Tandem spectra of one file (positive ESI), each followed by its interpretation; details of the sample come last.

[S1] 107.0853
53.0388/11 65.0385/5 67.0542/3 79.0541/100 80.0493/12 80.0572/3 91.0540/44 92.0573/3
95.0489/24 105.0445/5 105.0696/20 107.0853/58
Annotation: Ion formula C8H11+; adduct and structure open. RT = 3.4 min.
Chance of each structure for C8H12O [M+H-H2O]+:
  2,5-dimethylcyclohexa-2,4-dien-1-ol, CC1=CC=C(C)C(O)C1, p=0.07
  1,5-dimethylcyclohexa-2,4-dien-1-ol, CC1=CC=CC(C)(O)C1, p=0.06
  1,4-dimethylcyclohexa-2,4-dien-1-ol, CC1=CCC(C)(O)C=C1, p=0.05
  something else, p=0.82
Peak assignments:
  m/z 107.0853 C8H11+ precursor
  m/z 91.0540 C7H7+ (CH4 lost)
  m/z 79.0541 C6H7+ (C2H4 lost)
  m/z 65.0385 C5H5+ (C3H6 lost)
  m/z 53.0388 C4H5+ (C4H6 lost)

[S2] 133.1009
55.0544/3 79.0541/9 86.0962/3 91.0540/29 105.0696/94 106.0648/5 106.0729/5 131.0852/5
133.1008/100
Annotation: Ion formula C10H13+; adduct and structure open. RT = 3.6 min.
Peak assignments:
  m/z 133.1008 C10H13+ precursor
  m/z 105.0696 C8H9+ (C2H4 lost)
  m/z 91.0540 C7H7+ (C3H6 lost)
  m/z 79.0541 C6H7+ (C4H6 lost)

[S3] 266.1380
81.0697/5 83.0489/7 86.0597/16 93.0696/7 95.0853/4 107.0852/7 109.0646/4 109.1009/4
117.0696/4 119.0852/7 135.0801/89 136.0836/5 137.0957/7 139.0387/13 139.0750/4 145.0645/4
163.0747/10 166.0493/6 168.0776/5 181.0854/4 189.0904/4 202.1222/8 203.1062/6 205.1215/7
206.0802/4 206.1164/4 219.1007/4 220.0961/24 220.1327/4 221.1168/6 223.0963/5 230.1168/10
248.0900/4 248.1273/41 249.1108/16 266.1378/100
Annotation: Ion formula C14H20NO4+; adduct and structure open. RT = 3.5 min.
Peak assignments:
  m/z 266.1378 C14H20NO4+ precursor
  m/z 249.1108 C14H17O4+ (NH3 lost)
  m/z 248.1273 C14H18NO3+ (H2O lost)
  m/z 230.1168 C14H16NO2+ (2 H2O lost)
  m/z 223.0963 C12H15O4+ (C2H5N lost)
  m/z 221.1168 C13H17O3+ (CH3NO lost)
  m/z 220.1327 C13H18NO2+ (CH2O2 lost)
  m/z 220.0961 C12H14NO3+ (C2H6O lost)
  m/z 219.1007 C13H15O3+ (CH5NO lost)
  m/z 206.1164 C12H16NO2+ (C2H4O2 lost)
  m/z 206.0802 C11H12NO3+ (C3H8O lost)
  m/z 205.1215 C13H17O2+ (CH3NO2 lost)
  m/z 203.1062 C13H15O2+ (CH5NO2 lost)
  m/z 202.1222 C13H16NO+ (CH2O2 + H2O lost)
  m/z 189.0904 C12H13O2+ (C2H7NO2 lost)
  m/z 181.0854 C10H13O3+ (C4H7NO lost)
  m/z 166.0493 C8H8NO3+
  m/z 163.0747 C10H11O2+
  m/z 145.0645 C10H9O+
  m/z 139.0750 C8H11O2+
  m/z 139.0387 C7H7O3+
  m/z 137.0957 C9H13O+
  m/z 135.0801 C9H11O+
  m/z 119.0852 C9H11+
  m/z 117.0696 C9H9+
  m/z 109.1009 C8H13+
  m/z 109.0646 C7H9O+
  m/z 107.0852 C8H11+
  m/z 95.0853 C7H11+
  m/z 93.0696 C7H9+
  m/z 86.0597 C4H8NO+
  m/z 83.0489 C5H7O+
  m/z 81.0697 C6H9+

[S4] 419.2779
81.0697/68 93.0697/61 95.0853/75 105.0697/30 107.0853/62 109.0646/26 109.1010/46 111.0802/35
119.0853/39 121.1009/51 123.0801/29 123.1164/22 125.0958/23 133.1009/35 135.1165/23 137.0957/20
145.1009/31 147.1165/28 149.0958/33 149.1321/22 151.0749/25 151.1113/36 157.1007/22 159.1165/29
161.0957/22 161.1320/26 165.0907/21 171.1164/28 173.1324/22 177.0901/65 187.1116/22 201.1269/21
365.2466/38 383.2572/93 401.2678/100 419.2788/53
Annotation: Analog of terpestacin (CC1=CCC2(C)C(=O)C(=O)C(=C(C)CO)C2CCC(C)C(O)CCC(C)=CCC1); mass difference +15.9949, +O. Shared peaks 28, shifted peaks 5. Formula C25H38O5, [M+H]+. Treat the relationship as a lead only. RT = 3.6 min.
Peak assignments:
  m/z 419.2788 C25H39O5+ precursor
  m/z 401.2678 C25H37O4+ (H2O lost)
  m/z 383.2572 C25H35O3+ (2 H2O lost)
  m/z 201.1269 C14H17O+
  m/z 187.1116 C13H15O+
  m/z 177.0901 C11H13O2+
  m/z 173.1324 C13H17+
  m/z 171.1164 C13H15+
  m/z 165.0907 C10H13O2+
  m/z 161.1320 C12H17+
  m/z 161.0957 C11H13O+
  m/z 159.1165 C12H15+
  m/z 157.1007 C12H13+
  m/z 151.1113 C10H15O+
  m/z 151.0749 C9H11O2+
  m/z 149.1321 C11H17+
  m/z 149.0958 C10H13O+
  m/z 147.1165 C11H15+
  m/z 145.1009 C11H13+
  m/z 137.0957 C9H13O+
  m/z 135.1165 C10H15+
  m/z 133.1009 C10H13+
  m/z 125.0958 C8H13O+
  m/z 123.1164 C9H15+
  m/z 123.0801 C8H11O+
  m/z 119.0853 C9H11+
  m/z 111.0802 C7H11O+
  m/z 109.1010 C8H13+
  m/z 109.0646 C7H9O+
  m/z 107.0853 C8H11+
  m/z 105.0697 C8H9+
  m/z 95.0853 C7H11+
  m/z 93.0697 C7H9+
  m/z 81.0697 C6H9+

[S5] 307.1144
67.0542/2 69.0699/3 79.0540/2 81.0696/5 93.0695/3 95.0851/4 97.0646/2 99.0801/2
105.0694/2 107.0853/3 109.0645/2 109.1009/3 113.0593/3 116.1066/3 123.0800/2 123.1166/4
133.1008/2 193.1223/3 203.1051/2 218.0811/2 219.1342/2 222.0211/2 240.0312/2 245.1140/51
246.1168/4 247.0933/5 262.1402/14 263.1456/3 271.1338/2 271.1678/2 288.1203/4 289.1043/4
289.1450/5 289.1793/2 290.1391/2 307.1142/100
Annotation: Ion C14H20NaO6+, likely [M+Na]+ of C14H20O6; structure open. RT = 3.4 min.
Peak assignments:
  m/z 307.1142 C14H20NaO6+ precursor
  m/z 289.1043 C14H18NaO5+ (H2O lost)
  m/z 247.0933 C12H16NaO4+ (C2H4O2 lost)
  m/z 245.1140 C13H18NaO3+ (CH2O3 lost)
  m/z 219.1342 C12H20NaO2+ (C2O4 lost)
  m/z 203.1051 C13H15O2+
  m/z 193.1223 C12H17O2+
  m/z 133.1008 C10H13+
  m/z 123.1166 C9H15+
  m/z 123.0800 C8H11O+
  m/z 113.0593 C6H9O2+
  m/z 109.1009 C8H13+
  m/z 107.0853 C8H11+
  m/z 99.0801 C6H11O+
  m/z 95.0851 C7H11+
  m/z 93.0695 C7H9+
  m/z 81.0696 C6H9+
  m/z 69.0699 C5H9+
  m/z 67.0542 C5H7+

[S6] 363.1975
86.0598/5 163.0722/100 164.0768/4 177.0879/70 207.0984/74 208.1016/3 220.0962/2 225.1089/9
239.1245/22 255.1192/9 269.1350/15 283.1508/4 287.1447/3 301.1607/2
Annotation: Ion C13H27N6O6+, likely [M+H]+ of C13H26N6O6; structure open. Likely class: Organonitrogen compounds. RT = 3.4 min.
Chance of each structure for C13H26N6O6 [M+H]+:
  COCN(CO)c1nc(N(CO)COC)nc(N(COC)COC)n1, p=0.46
  COCN(COC)c1nc(N(CO)CO)nc(N(COC)COC)n1, p=0.23
  something else, p=0.31
Peak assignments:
  m/z 269.1350 C10H17N6O3+ (C3H10O3 lost)
  m/z 177.0879 C7H9N6+
  m/z 163.0722 C6H7N6+
  m/z 86.0598 C4H8NO+

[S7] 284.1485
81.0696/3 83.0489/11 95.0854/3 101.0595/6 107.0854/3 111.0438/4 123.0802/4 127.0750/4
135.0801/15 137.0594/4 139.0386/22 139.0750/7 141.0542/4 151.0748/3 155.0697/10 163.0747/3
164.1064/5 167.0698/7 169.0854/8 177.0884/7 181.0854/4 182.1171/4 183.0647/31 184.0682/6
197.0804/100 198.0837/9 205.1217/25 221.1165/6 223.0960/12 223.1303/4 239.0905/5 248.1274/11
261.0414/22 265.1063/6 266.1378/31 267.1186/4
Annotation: Ion formula C14H22NO5+; adduct and structure open. RT = 3.5 min.
Peak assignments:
  m/z 266.1378 C14H20NO4+ (H2O lost)
  m/z 248.1274 C14H18NO3+ (2 H2O lost)
  m/z 239.0905 C12H15O5+ (C2H7N lost)
  m/z 223.0960 C12H15O4+ (C2H7NO lost)
  m/z 221.1165 C13H17O3+ (CH5NO2 lost)
  m/z 205.1217 C13H17O2+ (CH5NO3 lost)
  m/z 197.0804 C10H13O4+ (C4H9NO lost)
  m/z 183.0647 C9H11O4+
  m/z 181.0854 C10H13O3+
  m/z 169.0854 C9H13O3+
  m/z 167.0698 C9H11O3+
  m/z 164.1064 C10H14NO+
  m/z 155.0697 C8H11O3+
  m/z 141.0542 C7H9O3+
  m/z 139.0750 C8H11O2+
  m/z 139.0386 C7H7O3+
  m/z 137.0594 C8H9O2+
  m/z 135.0801 C9H11O+
  m/z 111.0438 C6H7O2+
  m/z 101.0595 C5H9O2+
  m/z 83.0489 C5H7O+

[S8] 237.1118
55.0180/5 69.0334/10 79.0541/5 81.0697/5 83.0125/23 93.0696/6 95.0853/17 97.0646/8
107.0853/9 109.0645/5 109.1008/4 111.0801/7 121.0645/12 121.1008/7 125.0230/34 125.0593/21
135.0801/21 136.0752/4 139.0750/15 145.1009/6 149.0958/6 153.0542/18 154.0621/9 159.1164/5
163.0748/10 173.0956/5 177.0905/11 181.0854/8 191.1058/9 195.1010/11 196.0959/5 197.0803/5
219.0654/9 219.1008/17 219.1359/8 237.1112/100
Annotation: Ion formula C13H17O4+; adduct and structure open. RT = 3.7 min.
Peak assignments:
  m/z 237.1112 C13H17O4+ precursor
  m/z 219.1008 C13H15O3+ (H2O lost)
  m/z 197.0803 C10H13O4+ (C3H4 lost)
  m/z 195.1010 C11H15O3+ (C2H2O lost)
  m/z 191.1058 C12H15O2+ (CH2O2 lost)
  m/z 181.0854 C10H13O3+ (C3H4O lost)
  m/z 177.0905 C11H13O2+ (C2H4O2 lost)
  m/z 173.0956 C12H13O+ (CH2O2 + H2O lost)
  m/z 163.0748 C10H11O2+ (C3H6O2 lost)
  m/z 159.1164 C12H15+ (CH2O4 lost)
  m/z 154.0621 C8H10O3+•
  m/z 153.0542 C8H9O3+ (C5H8O lost)
  m/z 149.0958 C10H13O+ (C3H4O3 lost)
  m/z 145.1009 C11H13+ (C2H4O4 lost)
  m/z 139.0750 C8H11O2+ (C5H6O2 lost)
  m/z 135.0801 C9H11O+
  m/z 125.0593 C7H9O2+
  m/z 125.0230 C6H5O3+
  m/z 121.0645 C8H9O+
  m/z 111.0801 C7H11O+
  m/z 109.1008 C8H13+
  m/z 109.0645 C7H9O+
  m/z 107.0853 C8H11+
  m/z 97.0646 C6H9O+
  m/z 95.0853 C7H11+
  m/z 93.0696 C7H9+
  m/z 83.0125 C4H3O2+
  m/z 81.0697 C6H9+
  m/z 79.0541 C6H7+
  m/z 69.0334 C4H5O+
  m/z 55.0180 C3H3O+

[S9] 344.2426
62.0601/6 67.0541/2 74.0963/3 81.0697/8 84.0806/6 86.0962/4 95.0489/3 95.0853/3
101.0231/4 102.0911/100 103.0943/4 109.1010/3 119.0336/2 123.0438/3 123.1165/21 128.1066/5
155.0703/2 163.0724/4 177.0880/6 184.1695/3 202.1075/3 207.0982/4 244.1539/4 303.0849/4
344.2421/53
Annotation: Ion C18H34NO5+, likely [M+H]+ of C18H33NO5; structure open. RT = 3.4 min.
Chance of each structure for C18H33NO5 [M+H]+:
  CCCOC(=O)CCC(=O)OC1CC(C)(C)N(CCO)C(C)(C)C1 (in silico), p=0.07
  CC(C)OC(=O)CCC(=O)OC1CC(C)(C)N(CCO)C(C)(C)C1 (in silico), p=0.04
  something else, p=0.89
Peak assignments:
  m/z 344.2421 C18H34NO5+ precursor
  m/z 128.1066 C7H14NO+
  m/z 123.1165 C9H15+
  m/z 102.0911 C5H12NO+
  m/z 101.0231 C4H5O3+
  m/z 84.0806 C5H10N+
  m/z 81.0697 C6H9+
  m/z 62.0601 C2H8NO+

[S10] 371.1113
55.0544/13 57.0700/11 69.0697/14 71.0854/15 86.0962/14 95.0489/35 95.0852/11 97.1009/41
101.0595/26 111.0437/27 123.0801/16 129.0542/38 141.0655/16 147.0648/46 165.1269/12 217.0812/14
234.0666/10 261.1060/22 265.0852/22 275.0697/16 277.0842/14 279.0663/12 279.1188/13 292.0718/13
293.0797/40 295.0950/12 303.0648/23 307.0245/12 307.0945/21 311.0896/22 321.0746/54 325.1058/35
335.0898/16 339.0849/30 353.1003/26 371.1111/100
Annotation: Precursor ion composition C20H19O7+; no structure assigned. RT = 3.5 min.
Peak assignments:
  m/z 371.1111 C20H19O7+ precursor
  m/z 353.1003 C20H17O6+ (H2O lost)
  m/z 339.0849 C19H15O6+ (CH4O lost)
  m/z 335.0898 C20H15O5+ (2 H2O lost)
  m/z 325.1058 C19H17O5+ (CH2O2 lost)
  m/z 321.0746 C19H13O5+ (CH6O2 lost)
  m/z 311.0896 C18H15O5+ (C2H4O2 lost)
  m/z 307.0945 C19H15O4+ (CH2O2 + H2O lost)
  m/z 303.0648 C19H11O4+ (CH8O3 lost)
  m/z 295.0950 C18H15O4+ (C2H4O3 lost)
  m/z 293.0797 C18H13O4+ (C2H6O3 lost)
  m/z 292.0718 C18H12O4+•
  m/z 277.0842 C18H13O3+ (C2H6O4 lost)
  m/z 275.0697 C18H11O3+ (C2H8O4 lost)
  m/z 265.0852 C17H13O3+
  m/z 234.0666 C16H10O2+•
  m/z 147.0648 C6H11O4+
  m/z 129.0542 C6H9O3+
  m/z 123.0801 C8H11O+
  m/z 111.0437 C6H7O2+
  m/z 101.0595 C5H9O2+
  m/z 95.0852 C7H11+
  m/z 95.0489 C6H7O+
  m/z 71.0854 C5H11+
  m/z 69.0697 C5H9+
  m/z 57.0700 C4H9+
  m/z 55.0544 C4H7+

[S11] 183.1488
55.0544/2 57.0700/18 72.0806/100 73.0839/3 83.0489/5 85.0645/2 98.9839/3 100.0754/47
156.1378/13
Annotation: Ion formula C10H19N2O+; adduct and structure open. RT = 3.6 min.
Peak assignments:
  m/z 156.1378 C9H18NO+ (HCN lost)
  m/z 100.0754 C5H10NO+ (C5H9N lost)
  m/z 83.0489 C5H7O+
  m/z 72.0806 C4H10N+
  m/z 57.0700 C4H9+

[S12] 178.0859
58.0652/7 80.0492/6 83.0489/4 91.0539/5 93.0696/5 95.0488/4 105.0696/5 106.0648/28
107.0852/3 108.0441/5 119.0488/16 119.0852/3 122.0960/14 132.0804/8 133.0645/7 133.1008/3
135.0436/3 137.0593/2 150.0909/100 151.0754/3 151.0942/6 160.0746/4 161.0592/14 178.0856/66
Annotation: Ion formula C10H12NO2+; adduct and structure open. RT = 3.5 min.
Peak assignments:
  m/z 178.0856 C10H12NO2+ precursor
  m/z 161.0592 C10H9O2+ (NH3 lost)
  m/z 150.0909 C9H12NO+ (CO lost)
  m/z 133.0645 C9H9O+ (CH3NO lost)
  m/z 132.0804 C9H10N+ (CH2O2 lost)
  m/z 122.0960 C8H12N+ (C2O2 lost)
  m/z 119.0488 C8H7O+ (C2H5NO lost)
  m/z 108.0441 C6H6NO+ (C4H6O lost)
  m/z 106.0648 C7H8N+ (C3H4O2 lost)
  m/z 105.0696 C8H9+ (C2H3NO2 lost)
  m/z 93.0696 C7H9+ (C3H3NO2 lost)
  m/z 91.0539 C7H7+ (C3H5NO2 lost)
  m/z 83.0489 C5H7O+ (C5H5NO lost)
  m/z 80.0492 C5H6N+ (C5H6O2 lost)
  m/z 58.0652 C3H8N+

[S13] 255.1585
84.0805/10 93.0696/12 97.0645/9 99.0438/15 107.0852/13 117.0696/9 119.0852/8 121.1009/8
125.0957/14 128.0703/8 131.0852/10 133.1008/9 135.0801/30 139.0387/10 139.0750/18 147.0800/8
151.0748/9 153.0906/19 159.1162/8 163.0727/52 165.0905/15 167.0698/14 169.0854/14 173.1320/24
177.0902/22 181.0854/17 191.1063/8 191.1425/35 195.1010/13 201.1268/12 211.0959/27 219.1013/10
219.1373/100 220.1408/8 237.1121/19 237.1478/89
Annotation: Ion C14H23O4+, likely [M+H]+ of C14H22O4; structure open. RT = 3.4 min.
Peak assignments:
  m/z 237.1478 C14H21O3+ (H2O lost)
  m/z 219.1373 C14H19O2+ (2 H2O lost)
  m/z 211.0959 C11H15O4+ (C3H8 lost)
  m/z 201.1268 C14H17O+ (3 H2O lost)
  m/z 195.1010 C11H15O3+ (C3H8O lost)
  m/z 191.1425 C13H19O+ (CH2O2 + H2O lost)
  m/z 191.1063 C12H15O2+ (C2H8O2 lost)
  m/z 181.0854 C10H13O3+ (C4H10O lost)
  m/z 177.0902 C11H13O2+ (C3H10O2 lost)
  m/z 173.1320 C13H17+ (CH6O4 lost)
  m/z 169.0854 C9H13O3+ (C5H10O lost)
  m/z 167.0698 C9H11O3+ (C5H12O lost)
  m/z 165.0905 C10H13O2+ (C4H10O2 lost)
  m/z 159.1162 C12H15+ (C2H8O4 lost)
  m/z 153.0906 C9H13O2+
  m/z 151.0748 C9H11O2+
  m/z 139.0750 C8H11O2+
  m/z 139.0387 C7H7O3+
  m/z 135.0801 C9H11O+
  m/z 133.1008 C10H13+
  m/z 131.0852 C10H11+
  m/z 125.0957 C8H13O+
  m/z 119.0852 C9H11+
  m/z 117.0696 C9H9+
  m/z 107.0852 C8H11+
  m/z 99.0438 C5H7O2+
  m/z 97.0645 C6H9O+
  m/z 93.0696 C7H9+

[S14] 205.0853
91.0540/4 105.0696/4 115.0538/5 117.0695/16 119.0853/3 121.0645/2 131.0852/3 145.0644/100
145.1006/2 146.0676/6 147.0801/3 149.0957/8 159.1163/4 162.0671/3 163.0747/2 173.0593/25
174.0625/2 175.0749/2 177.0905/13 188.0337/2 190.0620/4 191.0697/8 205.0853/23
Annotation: Level 3: related to the [M+H-H2O]+ ion of Sinapyl alcohol, COc1cc(C=CCO)cc(OC)c1O, with +C (+12.0000 Da). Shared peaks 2, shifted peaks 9. That gives C12H13O3+. The link is tentative. RT = 3.7 min.
Peak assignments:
  m/z 205.0853 C12H13O3+ precursor
  m/z 177.0905 C11H13O2+ (CO lost)
  m/z 173.0593 C11H9O2+ (CH4O lost)
  m/z 147.0801 C10H11O+ (C2H2O2 lost)
  m/z 145.0644 C10H9O+ (C2H4O2 lost)
  m/z 131.0852 C10H11+ (C2H2O3 lost)
  m/z 121.0645 C8H9O+ (C4H4O2 lost)
  m/z 119.0853 C9H11+ (C3H2O3 lost)
  m/z 117.0695 C9H9+ (C3H4O3 lost)
  m/z 115.0538 C9H7+ (C3H6O3 lost)
  m/z 105.0696 C8H9+
  m/z 91.0540 C7H7+

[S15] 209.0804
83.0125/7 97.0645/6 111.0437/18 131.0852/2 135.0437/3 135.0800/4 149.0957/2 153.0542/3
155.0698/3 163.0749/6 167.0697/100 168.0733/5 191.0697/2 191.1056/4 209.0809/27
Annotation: Ion formula C11H13O4+; adduct and structure open. RT = 3.4 min.
Peak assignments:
  m/z 209.0809 C11H13O4+ precursor
  m/z 167.0697 C9H11O3+ (C2H2O lost)
  m/z 163.0749 C10H11O2+ (CH2O2 lost)
  m/z 135.0800 C9H11O+ (C2H2O3 lost)
  m/z 111.0437 C6H7O2+ (C5H6O2 lost)
  m/z 97.0645 C6H9O+
  m/z 83.0125 C4H3O2+

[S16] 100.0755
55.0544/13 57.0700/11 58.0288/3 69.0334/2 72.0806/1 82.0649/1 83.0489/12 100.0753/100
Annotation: Ion formula C5H10NO+; adduct and structure open. RT = 3.5 min.
Peak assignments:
  m/z 100.0753 C5H10NO+ precursor
  m/z 83.0489 C5H7O+ (NH3 lost)
  m/z 82.0649 C5H8N+ (H2O lost)
  m/z 72.0806 C4H10N+ (CO lost)
  m/z 69.0334 C4H5O+ (CH5N lost)
  m/z 58.0288 C2H4NO+ (C3H6 lost)
  m/z 57.0700 C4H9+ (HNCO lost)
  m/z 55.0544 C4H7+ (CH3NO lost)

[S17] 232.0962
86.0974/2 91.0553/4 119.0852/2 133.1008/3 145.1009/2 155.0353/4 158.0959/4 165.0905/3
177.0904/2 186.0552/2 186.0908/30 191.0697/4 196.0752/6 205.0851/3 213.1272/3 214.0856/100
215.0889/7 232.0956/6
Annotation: Ion C13H14NO3+, likely [M+H]+ of C13H13NO3; structure open. RT = 3.5 min.
Peak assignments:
  m/z 232.0956 C13H14NO3+ precursor
  m/z 214.0856 C13H12NO2+ (H2O lost)
  m/z 196.0752 C13H10NO+ (2 H2O lost)
  m/z 186.0908 C12H12NO+ (CH2O2 lost)
  m/z 158.0959 C11H12N+ (C2H2O3 lost)

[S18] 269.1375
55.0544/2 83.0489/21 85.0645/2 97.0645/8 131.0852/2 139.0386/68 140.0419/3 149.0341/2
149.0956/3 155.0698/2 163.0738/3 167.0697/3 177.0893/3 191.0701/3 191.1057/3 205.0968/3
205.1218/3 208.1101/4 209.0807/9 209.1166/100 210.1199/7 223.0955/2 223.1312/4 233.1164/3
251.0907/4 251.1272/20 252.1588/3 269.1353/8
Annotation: Ion formula C14H21O5+; adduct and structure open. RT = 3.4 min.
Peak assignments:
  m/z 269.1353 C14H21O5+ precursor
  m/z 251.1272 C14H19O4+ (H2O lost)
  m/z 209.1166 C12H17O3+ (C2H4O2 lost)
  m/z 209.0807 C11H13O4+ (C3H8O lost)
  m/z 139.0386 C7H7O3+
  m/z 97.0645 C6H9O+
  m/z 83.0489 C5H7O+

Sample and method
Species: Alternaria
Mass spectrometer: Q Exactive
Run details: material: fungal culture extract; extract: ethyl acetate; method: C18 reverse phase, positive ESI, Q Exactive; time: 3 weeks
Study: Chemical and Genetic Fungal Diversity
